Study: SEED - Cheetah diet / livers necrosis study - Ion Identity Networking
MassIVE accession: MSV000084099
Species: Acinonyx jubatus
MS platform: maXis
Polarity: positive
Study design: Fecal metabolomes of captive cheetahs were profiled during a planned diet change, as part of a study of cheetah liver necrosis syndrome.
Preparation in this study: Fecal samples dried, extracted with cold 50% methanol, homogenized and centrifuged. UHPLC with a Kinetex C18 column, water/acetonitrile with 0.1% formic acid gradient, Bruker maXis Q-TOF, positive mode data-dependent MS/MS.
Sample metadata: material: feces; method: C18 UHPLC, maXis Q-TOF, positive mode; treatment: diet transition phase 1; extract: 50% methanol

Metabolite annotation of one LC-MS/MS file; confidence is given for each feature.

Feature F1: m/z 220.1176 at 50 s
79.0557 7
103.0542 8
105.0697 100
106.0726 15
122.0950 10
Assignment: Composition C9H18NO5+; not identified further. Likely class: Organooxygen compounds.

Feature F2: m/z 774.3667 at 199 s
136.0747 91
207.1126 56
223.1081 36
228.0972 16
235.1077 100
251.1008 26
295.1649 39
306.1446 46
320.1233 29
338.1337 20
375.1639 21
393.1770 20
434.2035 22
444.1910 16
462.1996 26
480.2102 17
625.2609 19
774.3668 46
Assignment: Ion C36H52N7O12+, likely [M+H]+ of C36H51N7O12; structure open. Likely class: Polypeptides.
Chance of each structure for C36H51N7O12 [M+H]+: CC(C)CC(NC(=O)C(Cc1ccc(O)cc1)NC(=O)C(CO)NC(=O)C(CO)NC(=O)C(C)NC(=O)C(C)NC(=O)C(N)Cc1ccc(O)cc1)C(=O)O (in silico): 0.15; not listed: 0.85

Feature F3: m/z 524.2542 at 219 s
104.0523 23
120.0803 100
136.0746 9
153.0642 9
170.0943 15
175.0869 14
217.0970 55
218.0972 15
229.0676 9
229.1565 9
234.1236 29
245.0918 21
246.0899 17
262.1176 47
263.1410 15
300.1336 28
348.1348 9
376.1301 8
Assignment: Ion C24H38N5O6S+, likely [M+H]+ of C24H37N5O6S; structure open. Likely class: Polypeptides.
Chance of each structure for C24H37N5O6S [M+H]+: CCC(C)C(NC(=O)C(CCSC)NC(=O)C(CC(N)=O)NC(=O)C(N)Cc1ccccc1)C(=O)O (in silico): 0.09; CSCCC(NC(=O)C(CC(N)=O)NC(=O)C(N)Cc1ccccc1)C(=O)NC(CC(C)C)C(=O)O (in silico): 0.05; not listed: 0.86

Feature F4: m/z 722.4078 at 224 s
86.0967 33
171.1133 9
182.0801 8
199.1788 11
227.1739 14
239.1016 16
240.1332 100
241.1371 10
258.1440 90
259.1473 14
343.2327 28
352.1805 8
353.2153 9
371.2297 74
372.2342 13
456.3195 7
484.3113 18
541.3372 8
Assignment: Ion C34H56N7O10+, likely [M+H]+ of C34H55N7O10; structure open. Likely class: Polypeptides.

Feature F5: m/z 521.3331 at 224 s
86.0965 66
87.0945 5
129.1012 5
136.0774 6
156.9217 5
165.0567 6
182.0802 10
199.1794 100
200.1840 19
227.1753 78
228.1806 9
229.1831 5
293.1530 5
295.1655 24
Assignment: Ion C27H45N4O6+, likely [M+H]+ of C27H44N4O6; structure open. Likely class: Polypeptides.

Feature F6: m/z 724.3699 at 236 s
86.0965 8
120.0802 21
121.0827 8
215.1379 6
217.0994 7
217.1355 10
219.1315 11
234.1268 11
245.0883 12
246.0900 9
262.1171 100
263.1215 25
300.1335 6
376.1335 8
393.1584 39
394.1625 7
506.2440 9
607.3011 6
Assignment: Ion C33H54N7O9S+, likely [M+H]+ of C33H53N7O9S; structure open. Likely class: Carboxylic acids and derivatives.

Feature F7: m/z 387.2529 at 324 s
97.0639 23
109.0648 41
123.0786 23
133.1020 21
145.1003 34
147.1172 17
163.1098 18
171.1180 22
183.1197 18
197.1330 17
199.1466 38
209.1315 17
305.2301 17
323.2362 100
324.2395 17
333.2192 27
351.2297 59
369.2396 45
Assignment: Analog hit: 12-Ketolithocholic acid | CC(CCC(=O)O)C1CCC2C3CCC4CC(O)CCC4(C)C3CC(=O)C12C | [M+H-H2O]+ | delta +13.9793 | +O -H2. Ion formula C24H35O4+. The formula is firmer than the structure.

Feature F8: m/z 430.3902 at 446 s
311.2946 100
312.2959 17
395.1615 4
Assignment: Composition C25H52NO4+; not identified further.
